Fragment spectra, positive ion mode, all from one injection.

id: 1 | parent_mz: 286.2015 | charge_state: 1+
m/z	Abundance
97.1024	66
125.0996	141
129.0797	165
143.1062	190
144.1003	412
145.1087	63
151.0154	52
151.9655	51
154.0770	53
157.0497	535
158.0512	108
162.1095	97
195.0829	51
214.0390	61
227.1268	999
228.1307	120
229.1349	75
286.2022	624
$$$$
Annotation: Ion formula C15H28NO4+; adduct and structure open. Class: Fatty Acyls. RT 212 s.
Peak assignments: 143.1062 = C8H15O2+; 157.0497 = C7H9O4+; 227.1268 = C12H19O4+ loss of C3H9N; 286.2022 = C15H28NO4+ (precursor)

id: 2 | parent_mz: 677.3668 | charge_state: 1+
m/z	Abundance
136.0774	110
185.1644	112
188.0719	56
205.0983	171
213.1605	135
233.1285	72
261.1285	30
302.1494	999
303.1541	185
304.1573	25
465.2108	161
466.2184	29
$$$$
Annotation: Ion C36H49N6O7+, likely [M+H]+ of C36H48N6O7; structure open. RT 223 s.
Peak assignments: 185.1644 = C10H21N2O+; 213.1605 = C11H21N2O2+; 233.1285 = C13H17N2O2+; 302.1494 = C16H20N3O3+; 465.2108 = C20H29N6O7+
Ranked candidates for C36H48N6O7 [M+H]+: CCC(C)C(N)C(=O)NC(C(=O)NC(Cc1ccc(O)cc1)C(=O)N1CCCC1C(=O)NC(Cc1c[nH]c2ccccc12)C(=O)O)C(C)C 0.20; CCC(C)C(NC(=O)C(N)C(C)C)C(=O)NC(Cc1ccc(O)cc1)C(=O)N1CCCC1C(=O)NC(Cc1c[nH]c2ccccc12)C(=O)O (in silico) 0.13; none of these 0.67

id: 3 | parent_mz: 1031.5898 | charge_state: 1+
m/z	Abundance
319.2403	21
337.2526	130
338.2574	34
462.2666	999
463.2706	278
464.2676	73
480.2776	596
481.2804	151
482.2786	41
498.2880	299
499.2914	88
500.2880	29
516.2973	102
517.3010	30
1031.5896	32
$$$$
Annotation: Ion formula C52H91N2O14S2+; adduct and structure open. RT 253 s.
Peak assignments: 462.2666 = C26H40NO4S+; 464.2676 = C22H42NO7S+; 480.2776 = C26H42NO5S+; 482.2786 = C22H44NO8S+; 1031.5896 = C52H91N2O14S2+ (precursor)
Ranked candidates for C26H45NO7S [2M+H]+: Taurocholic acid, CC(CCC(=O)NCCS(=O)(=O)O)C1CCC2C3C(O)CC4CC(O)CCC4(C)C3CC(O)C12C 0.30; CC1CC(O)CC2CC(O)C3C(CC(O)C4(C)C(C(C)CCC(=O)NCCS(=O)(=O)O)CCC34)C12 0.03; none of these 0.67

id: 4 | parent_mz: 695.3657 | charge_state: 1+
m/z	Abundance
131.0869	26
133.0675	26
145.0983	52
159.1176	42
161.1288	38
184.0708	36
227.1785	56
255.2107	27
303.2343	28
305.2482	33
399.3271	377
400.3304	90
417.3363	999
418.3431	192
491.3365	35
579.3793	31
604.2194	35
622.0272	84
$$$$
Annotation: Ion C33H59O13S+, likely [M+H]+ of C33H58O13S; structure open. Class: Steroids and steroid derivatives. RT 262 s.
Peak assignments: 159.1176 = C12H15+; 227.1785 = C17H23+; 399.3271 = C27H43O2+; 417.3363 = C27H45O3+; 418.3431 = C27H46O3+•

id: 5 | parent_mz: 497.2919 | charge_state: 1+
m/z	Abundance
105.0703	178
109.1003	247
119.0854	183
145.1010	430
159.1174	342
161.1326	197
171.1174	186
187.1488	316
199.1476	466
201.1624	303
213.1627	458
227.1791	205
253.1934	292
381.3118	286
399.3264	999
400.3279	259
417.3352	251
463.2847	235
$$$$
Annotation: 5b-Cyprinol sulfate, CC(CCCC(CO)COS(=O)(=O)O)C1CCC2C3C(O)CC4CC(O)CCC4(C)C3CC(O)C12C or a close isomer (C27H48O8S, [M+H-2H2O]+). Class: Steroids and steroid derivatives. RT 263 s.
Peak assignments: 105.0703 = C8H9+; 109.1003 = C8H13+; 119.0854 = C9H11+; 145.1010 = C11H13+; 159.1174 = C12H15+; 161.1326 = C12H17+; 171.1174 = C13H15+; 187.1488 = C14H19+; 199.1476 = C15H19+; 227.1791 = C17H23+; 399.3264 = C27H43O2+ loss of H2O4S; 417.3352 = C27H45O3+ loss of SO3
Ranked candidates for C27H48O8S [M+H-2H2O]+: CC(CCCC(C)(O)COS(=O)(=O)O)C1CCC2C3C(O)CC4CC(O)CCC4(C)C3CC(O)C12C 0.07; 5b-Cyprinol sulfate, CC(CCCC(CO)COS(=O)(=O)O)C1CCC2C3C(O)CC4CC(O)CCC4(C)C3CC(O)C12C 0.07; none of these 0.86

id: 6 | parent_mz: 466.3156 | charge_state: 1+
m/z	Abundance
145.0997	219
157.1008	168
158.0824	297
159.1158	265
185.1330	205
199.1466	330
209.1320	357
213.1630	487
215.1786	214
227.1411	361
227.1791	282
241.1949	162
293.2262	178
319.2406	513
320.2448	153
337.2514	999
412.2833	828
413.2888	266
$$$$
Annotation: [M+H]+ of C26H43NO6. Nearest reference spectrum glycocholic acid, CC(CCC(=O)NCC(=O)O)C1CCC2C3C(O)CC4CC(O)CCC4(C)C3CC(O)C12C; the fit is partial, so an isomer is as likely. RT 270 s.
Peak assignments: 157.1008 = C12H13+; 185.1330 = C14H17+; 209.1320 = C16H17+; 213.1630 = C16H21+; 227.1791 = C17H23+; 241.1949 = C18H25+; 319.2406 = C24H31+; 337.2514 = C24H33O+; 412.2833 = C26H38NO3+ loss of 3 H2O

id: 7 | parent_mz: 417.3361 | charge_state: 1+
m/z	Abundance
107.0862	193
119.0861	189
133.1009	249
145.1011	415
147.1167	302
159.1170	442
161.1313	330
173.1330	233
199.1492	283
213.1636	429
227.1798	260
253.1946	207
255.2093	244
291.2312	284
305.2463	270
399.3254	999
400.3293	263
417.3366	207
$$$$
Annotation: Ion formula C27H45O3+; adduct and structure open. Class: Steroids and steroid derivatives. RT 275 s.
Peak assignments: 107.0862 = C8H11+; 119.0861 = C9H11+; 133.1009 = C10H13+; 145.1011 = C11H13+; 147.1167 = C11H15+; 159.1170 = C12H15+; 173.1330 = C13H17+; 213.1636 = C16H21+; 227.1798 = C17H23+; 291.2312 = C19H31O2+; 305.2463 = C20H33O2+; 399.3254 = C27H43O2+ loss of H2O; 417.3366 = C27H45O3+ (precursor)

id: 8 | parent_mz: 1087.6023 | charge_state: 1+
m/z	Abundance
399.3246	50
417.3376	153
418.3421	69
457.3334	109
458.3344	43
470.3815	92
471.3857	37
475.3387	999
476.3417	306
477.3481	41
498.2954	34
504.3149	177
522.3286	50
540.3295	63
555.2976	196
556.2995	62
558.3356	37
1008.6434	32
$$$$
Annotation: Ion formula C54H96NaO16S2+; adduct and structure open. Class: Steroids and steroid derivatives. RT 282 s.
Peak assignments: 417.3376 = C27H45O3+

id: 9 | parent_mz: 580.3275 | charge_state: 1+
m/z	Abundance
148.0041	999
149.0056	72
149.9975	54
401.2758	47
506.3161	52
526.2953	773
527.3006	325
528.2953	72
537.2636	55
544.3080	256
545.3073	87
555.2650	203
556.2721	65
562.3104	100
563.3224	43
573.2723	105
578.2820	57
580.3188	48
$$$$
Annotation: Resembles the [M+Na]+ spectrum of (((3a,7a,14a)-3,7,14-trihydroxy-24-oxocholan-24-yl)amino)ethanesulfonic acid (CC(CCC(=O)NCCS(=O)(=O)O)C1CCC2(O)C3C(O)CC4CC(O)CCC4(C)C3CCC12C, m/z 538.2809); the precursor differs by +C3H6. Ion C29H51NNaO7S+, neutral C29H51NO7S. Treat the relationship as a lead only. RT 284 s.
Peak assignments: 148.0041 = C2H7NNaO3S+; 149.9975 = C5H5NNaOS+; 506.3161 = C25H48NO7S+ loss of C4H3Na; 528.2953 = C25H47NNaO7S+ loss of C4H4

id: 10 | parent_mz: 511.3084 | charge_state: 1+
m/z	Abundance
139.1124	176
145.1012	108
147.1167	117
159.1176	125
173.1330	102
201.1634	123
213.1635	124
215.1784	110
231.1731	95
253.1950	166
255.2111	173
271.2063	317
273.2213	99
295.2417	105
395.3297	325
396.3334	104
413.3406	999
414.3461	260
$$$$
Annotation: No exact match. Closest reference: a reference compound, CC(CCC(CCO)OS(=O)(=O)O)C1CCC2C3C(O)CC4CC(O)CCC4(C)C3CC(O)C12C ([M+H-2H2O]+ 483.2775), shifted by +28.0313 (+C2H4). Ion formula C28H47O6S+. The scaffold is a hypothesis. RT 285 s.
Peak assignments: 145.1012 = C11H13+; 147.1167 = C11H15+; 159.1176 = C12H15+; 173.1330 = C13H17+; 201.1634 = C15H21+; 213.1635 = C16H21+; 215.1784 = C16H23+; 253.1950 = C19H25+; 255.2111 = C19H27+; 271.2063 = C19H27O+; 273.2213 = C19H29O+; 413.3406 = C28H45O2+ loss of H2O4S

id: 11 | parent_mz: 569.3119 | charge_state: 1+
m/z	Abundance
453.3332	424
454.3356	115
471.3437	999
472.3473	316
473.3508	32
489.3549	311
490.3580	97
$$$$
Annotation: Ion C28H50NaO8S+, likely [M+Na]+ of C28H50O8S; structure open. RT 293 s.
Peak assignments: 471.3437 = C28H48NaO4+ loss of H2O4S; 489.3549 = C28H50NaO5+ loss of SO3

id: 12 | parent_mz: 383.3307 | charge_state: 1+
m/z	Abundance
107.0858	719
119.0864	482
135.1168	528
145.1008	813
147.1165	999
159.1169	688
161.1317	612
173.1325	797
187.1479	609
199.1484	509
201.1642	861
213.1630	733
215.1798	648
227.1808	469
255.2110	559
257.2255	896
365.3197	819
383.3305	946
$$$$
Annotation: Ion formula C27H43O+; adduct and structure open. Class: Steroids and steroid derivatives. RT 298 s.
Peak assignments: 107.0858 = C8H11+; 119.0864 = C9H11+; 135.1168 = C10H15+; 145.1008 = C11H13+; 147.1165 = C11H15+; 159.1169 = C12H15+; 161.1317 = C12H17+; 173.1325 = C13H17+; 187.1479 = C14H19+; 199.1484 = C15H19+; 201.1642 = C15H21+; 213.1630 = C16H21+; 215.1798 = C16H23+; 255.2110 = C19H27+; 257.2255 = C19H29+; 365.3197 = C27H41+ loss of H2O; 383.3305 = C27H43O+ (precursor)

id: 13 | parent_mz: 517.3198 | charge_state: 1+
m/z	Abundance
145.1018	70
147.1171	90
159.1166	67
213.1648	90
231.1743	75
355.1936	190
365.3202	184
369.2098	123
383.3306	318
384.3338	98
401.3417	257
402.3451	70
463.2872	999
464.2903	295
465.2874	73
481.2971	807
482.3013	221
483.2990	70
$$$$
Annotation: Ion C27H49O7S+, likely [M+H]+ of C27H48O7S; structure open. RT 299 s.
Peak assignments: 145.1018 = C11H13+; 147.1171 = C11H15+; 159.1166 = C12H15+; 231.1743 = C16H23O+; 355.1936 = C19H31O4S+; 369.2098 = C20H33O4S+; 463.2872 = C27H43O4S+ loss of 3 H2O; 465.2874 = C23H45O7S+ loss of C4H4; 481.2971 = C27H45O5S+ loss of 2 H2O
Ranked candidates for C27H48O7S [M+H]+: CC(CCCC(C)C1CCC2C3C(O)CC4CC(O)CCC4(C)C3CC(O)C12C)COS(=O)(=O)O (in silico) 0.11; none of these 0.89

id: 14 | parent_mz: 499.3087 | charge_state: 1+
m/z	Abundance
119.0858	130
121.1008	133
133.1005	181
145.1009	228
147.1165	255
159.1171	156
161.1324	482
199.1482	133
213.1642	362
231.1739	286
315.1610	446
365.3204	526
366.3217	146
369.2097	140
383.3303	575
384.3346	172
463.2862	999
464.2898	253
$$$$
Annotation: Ion formula C27H47O6S+; adduct and structure open. Class: Steroids and steroid derivatives. RT 301 s.
Peak assignments: 119.0858 = C9H11+; 121.1008 = C9H13+; 133.1005 = C10H13+; 145.1009 = C11H13+; 147.1165 = C11H15+; 159.1171 = C12H15+; 161.1324 = C12H17+; 199.1482 = C15H19+; 213.1642 = C16H21+; 231.1739 = C16H23O+; 315.1610 = C16H27O4S+; 369.2097 = C20H33O4S+; 463.2862 = C27H43O4S+ loss of 2 H2O

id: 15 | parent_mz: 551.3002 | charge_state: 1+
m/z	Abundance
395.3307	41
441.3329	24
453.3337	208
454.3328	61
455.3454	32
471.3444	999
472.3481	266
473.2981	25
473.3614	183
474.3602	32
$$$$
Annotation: Ion C28H48NaO7S+, likely [M+Na]+ of C28H48O7S; structure open. Class: Steroids and steroid derivatives. RT 316 s.
Peak assignments: 453.3337 = C28H46NaO3+ loss of H2O4S; 471.3444 = C28H48NaO4+ loss of SO3

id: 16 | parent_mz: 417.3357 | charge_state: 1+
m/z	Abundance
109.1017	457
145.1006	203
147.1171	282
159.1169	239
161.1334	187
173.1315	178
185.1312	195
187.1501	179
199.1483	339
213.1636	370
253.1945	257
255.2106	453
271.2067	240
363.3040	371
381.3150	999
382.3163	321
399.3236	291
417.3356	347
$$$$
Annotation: Ion formula C27H45O3+; adduct and structure open. Class: Steroids and steroid derivatives. RT 336 s.
Peak assignments: 109.1017 = C8H13+; 145.1006 = C11H13+; 147.1171 = C11H15+; 159.1169 = C12H15+; 161.1334 = C12H17+; 173.1315 = C13H17+; 199.1483 = C15H19+; 213.1636 = C16H21+; 255.2106 = C19H27+; 271.2067 = C19H27O+; 363.3040 = C27H39+ loss of 3 H2O; 381.3150 = C27H41O+ loss of 2 H2O; 417.3356 = C27H45O3+ (precursor)

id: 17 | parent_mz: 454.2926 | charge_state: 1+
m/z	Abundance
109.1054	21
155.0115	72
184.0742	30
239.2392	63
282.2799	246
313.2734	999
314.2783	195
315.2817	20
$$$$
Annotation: Lipid: LPE 16:0 (C21H44NO7P, [M+H]+). RT 347 s.
Peak assignments: 282.2799 = C18H36NO+; 313.2734 = C19H37O3+

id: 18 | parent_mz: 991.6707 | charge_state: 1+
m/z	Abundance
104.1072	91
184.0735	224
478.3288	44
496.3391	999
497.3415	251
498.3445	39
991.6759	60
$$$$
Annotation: Ion formula C48H101N2O14P2+; adduct and structure open. RT 349 s.
Peak assignments: 104.1072 = C5H14NO+; 184.0735 = C5H15NO4P+; 478.3288 = C24H49NO6P+; 496.3391 = C24H51NO7P+; 991.6759 = C48H101N2O14P2+ (precursor)

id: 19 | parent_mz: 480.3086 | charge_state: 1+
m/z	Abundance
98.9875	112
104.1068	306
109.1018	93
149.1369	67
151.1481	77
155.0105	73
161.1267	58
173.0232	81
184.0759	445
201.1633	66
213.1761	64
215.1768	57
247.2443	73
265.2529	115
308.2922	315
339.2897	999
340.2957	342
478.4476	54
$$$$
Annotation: Ion formula C23H47NO7P+; adduct and structure open. RT 355 s.
Peak assignments: 104.1068 = C5H14NO+; 109.1018 = C8H13+; 151.1481 = C11H19+; 155.0105 = C3H8O5P+; 184.0759 = C12H10NO+; 201.1633 = C15H21+; 265.2529 = C18H33O+; 339.2897 = C21H39O3+

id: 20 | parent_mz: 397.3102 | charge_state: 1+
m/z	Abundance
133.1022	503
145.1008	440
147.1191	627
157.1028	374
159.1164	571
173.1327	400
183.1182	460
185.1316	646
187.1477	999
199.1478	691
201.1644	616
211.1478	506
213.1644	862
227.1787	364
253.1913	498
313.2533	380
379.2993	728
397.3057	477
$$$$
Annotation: Ion formula C27H41O2+; adduct and structure open. Class: Steroids and steroid derivatives. RT 357 s.
Peak assignments: 145.1008 = C11H13+; 159.1164 = C12H15+; 173.1327 = C13H17+; 185.1316 = C14H17+; 187.1477 = C14H19+; 199.1478 = C15H19+; 201.1644 = C15H21+; 211.1478 = C16H19+; 213.1644 = C16H21+; 227.1787 = C17H23+; 313.2533 = C22H33O+ loss of C5H8O; 379.2993 = C27H39O+ loss of H2O; 397.3057 = C27H41O2+ (precursor)

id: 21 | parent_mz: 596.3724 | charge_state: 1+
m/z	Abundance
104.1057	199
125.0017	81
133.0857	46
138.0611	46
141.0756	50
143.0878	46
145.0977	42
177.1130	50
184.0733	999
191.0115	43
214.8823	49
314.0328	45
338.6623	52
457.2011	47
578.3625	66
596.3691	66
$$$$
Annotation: [M+H]+ of LPC 24:6, C32H54NO7P (rule-based lipid annotation). RT 366 s.
Peak assignments: 184.0733 = C5H15NO4P+; 578.3625 = C32H53NO6P+ loss of H2O; 596.3691 = C32H55NO7P+ (precursor)

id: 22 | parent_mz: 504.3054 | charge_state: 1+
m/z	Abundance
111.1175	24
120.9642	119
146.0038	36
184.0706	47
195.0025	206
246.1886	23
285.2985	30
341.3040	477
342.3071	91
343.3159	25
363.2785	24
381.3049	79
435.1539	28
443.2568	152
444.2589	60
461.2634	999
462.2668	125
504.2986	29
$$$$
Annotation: [M+Na]+ of LPE 18:0, C23H48NO7P; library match, given at the level the spectrum supports. (lysophosphatidylethanolamine). RT 377 s.
Peak assignments: 195.0025 = C3H9NaO6P+; 341.3040 = C21H41O3+; 461.2634 = C21H43NaO7P+ loss of C2H5N

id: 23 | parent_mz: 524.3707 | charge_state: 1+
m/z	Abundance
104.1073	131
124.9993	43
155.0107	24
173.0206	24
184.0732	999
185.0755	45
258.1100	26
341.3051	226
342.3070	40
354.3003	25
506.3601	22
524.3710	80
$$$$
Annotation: LPC 18:0, C26H54NO7P, [M+H]+; lysophosphatidylcholine by its class-specific fragments. RT 379 s.
Peak assignments: 104.1073 = C5H14NO+; 124.9993 = C2H6O4P+; 184.0732 = C5H15NO4P+; 341.3051 = C21H41O3+; 524.3710 = C26H55NO7P+ (precursor)

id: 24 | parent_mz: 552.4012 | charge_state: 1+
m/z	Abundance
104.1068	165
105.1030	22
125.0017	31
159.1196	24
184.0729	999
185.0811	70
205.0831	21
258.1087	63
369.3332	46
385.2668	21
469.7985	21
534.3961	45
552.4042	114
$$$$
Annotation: Lipid: LPC 20:0 (C28H58NO7P, [M+H]+). RT 394 s.
Peak assignments: 104.1068 = C5H14NO+; 184.0729 = C5H15NO4P+; 185.0811 = C9H13O4+; 552.4042 = C28H59NO7P+ (precursor)

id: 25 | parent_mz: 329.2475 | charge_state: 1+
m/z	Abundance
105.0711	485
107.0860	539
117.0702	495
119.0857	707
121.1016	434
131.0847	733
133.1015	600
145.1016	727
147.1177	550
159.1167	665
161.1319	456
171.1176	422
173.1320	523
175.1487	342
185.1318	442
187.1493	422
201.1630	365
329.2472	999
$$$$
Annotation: Ion formula C22H33O2+; adduct and structure open. RT 426 s.
Peak assignments: 107.0860 = C8H11+; 117.0702 = C9H9+; 119.0857 = C9H11+; 121.1016 = C9H13+; 131.0847 = C10H11+; 133.1015 = C10H13+; 145.1016 = C11H13+; 147.1177 = C11H15+; 159.1167 = C12H15+; 161.1319 = C12H17+; 171.1176 = C13H15+; 173.1320 = C13H17+; 175.1487 = C13H19+; 185.1318 = C14H17+; 201.1630 = C15H21+; 329.2472 = C22H33O2+ (precursor)

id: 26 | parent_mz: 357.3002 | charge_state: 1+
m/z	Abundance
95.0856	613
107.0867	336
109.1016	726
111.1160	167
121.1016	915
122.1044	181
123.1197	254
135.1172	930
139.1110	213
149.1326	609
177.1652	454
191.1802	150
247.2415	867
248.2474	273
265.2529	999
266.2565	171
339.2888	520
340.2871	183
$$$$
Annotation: Level 3: C21H40O4 | [M+H]+ | MG 18:1 or isomer. Double-bond position and branching are not determined. Compound class: monoacylglycerol. RT 431 s.
Peak assignments: 95.0856 = C7H11+; 109.1016 = C8H13+; 111.1160 = C8H15+; 121.1016 = C9H13+; 135.1172 = C10H15+; 139.1110 = C9H15O+; 149.1326 = C11H17+; 191.1802 = C14H23+; 247.2415 = C18H31+; 265.2529 = C18H33O+ loss of C3H8O3; 339.2888 = C21H39O3+ loss of H2O

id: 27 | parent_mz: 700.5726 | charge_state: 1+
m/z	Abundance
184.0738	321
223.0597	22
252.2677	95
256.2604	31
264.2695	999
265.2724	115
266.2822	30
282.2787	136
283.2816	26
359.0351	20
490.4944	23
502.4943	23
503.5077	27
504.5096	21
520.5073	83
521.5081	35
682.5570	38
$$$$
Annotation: Head-group and chain ions give hexosylceramide: HexCer 18:1;O2/16:0, C40H77NO8, [M+H]+. RT 512 s.
Peak assignments: 252.2677 = C17H34N+; 264.2695 = C18H34N+; 282.2787 = C18H36NO+; 520.5073 = C34H66NO2+

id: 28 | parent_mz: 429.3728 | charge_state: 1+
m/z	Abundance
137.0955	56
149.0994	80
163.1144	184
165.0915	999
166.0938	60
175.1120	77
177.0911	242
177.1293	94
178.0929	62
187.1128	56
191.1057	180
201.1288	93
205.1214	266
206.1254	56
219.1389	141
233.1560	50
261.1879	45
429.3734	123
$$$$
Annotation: Ion formula C29H49O2+; adduct and structure open. Class: Prenol lipids. RT 527 s.
Peak assignments: 137.0955 = C9H13O+; 165.0915 = C10H13O2+; 175.1120 = C12H15O+; 177.0911 = C11H13O2+; 191.1057 = C12H15O2+; 205.1214 = C13H17O2+; 219.1389 = C14H19O2+; 429.3734 = C29H49O2+ (precursor)
Ranked candidates for C29H48O2 [M+H]+: Cc1c(C)c2c(c(C)c1O)CCC(C)(C=CCC(C)CCCC(C)CCCC(C)C)O2 0.26; none of these 0.74

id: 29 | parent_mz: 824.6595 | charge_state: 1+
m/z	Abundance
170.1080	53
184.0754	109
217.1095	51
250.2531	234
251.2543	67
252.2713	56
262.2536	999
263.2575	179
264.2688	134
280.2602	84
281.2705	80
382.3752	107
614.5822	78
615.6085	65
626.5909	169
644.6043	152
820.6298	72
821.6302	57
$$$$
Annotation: Ion C48H90NO9+, likely [M+H]+ of C48H89NO9; structure open. Class: Sphingolipids. RT 562 s.
Peak assignments: 184.0754 = C12H10NO+; 250.2531 = C17H32N+; 262.2536 = C18H32N+; 264.2688 = C18H34N+; 615.6085 = C42H79O2+

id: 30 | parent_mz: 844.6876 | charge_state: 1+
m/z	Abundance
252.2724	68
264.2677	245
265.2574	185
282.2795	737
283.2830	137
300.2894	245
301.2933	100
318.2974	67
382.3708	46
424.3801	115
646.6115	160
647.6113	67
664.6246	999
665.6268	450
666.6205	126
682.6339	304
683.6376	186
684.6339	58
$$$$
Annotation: Ion C48H94NO10+, likely [M+H]+ of C48H93NO10; structure open. Class: Sphingolipids. RT 568 s.
Peak assignments: 264.2677 = C18H34N+; 282.2795 = C18H36NO+; 300.2894 = C18H38NO2+; 424.3801 = C26H50NO3+; 646.6115 = C42H80NO3+; 647.6113 = C46H79O+; 664.6246 = C42H82NO4+; 666.6205 = C45H80NO2+; 682.6339 = C42H84NO5+

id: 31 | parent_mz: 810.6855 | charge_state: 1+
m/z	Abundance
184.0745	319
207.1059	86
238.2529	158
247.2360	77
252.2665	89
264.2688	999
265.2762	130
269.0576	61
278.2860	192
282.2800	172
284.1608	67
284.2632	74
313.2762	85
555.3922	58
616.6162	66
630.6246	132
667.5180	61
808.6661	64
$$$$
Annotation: hexosylceramide; HexCer 18:1;O2/24:1; C48H91NO8; [M+H]+. RT 599 s.
Peak assignments: 238.2529 = C16H32N+; 264.2688 = C18H34N+; 282.2800 = C18H36NO+

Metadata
Source given for the study: Chordata
Acquired on: maXis
Sample: health: no disease reported; material: feces (bile acid extract); extract: methanol (100%); method: C18 reverse phase, ESI positive, maXis Impact HD; animal group: fish
Study: TEST Bile Acids
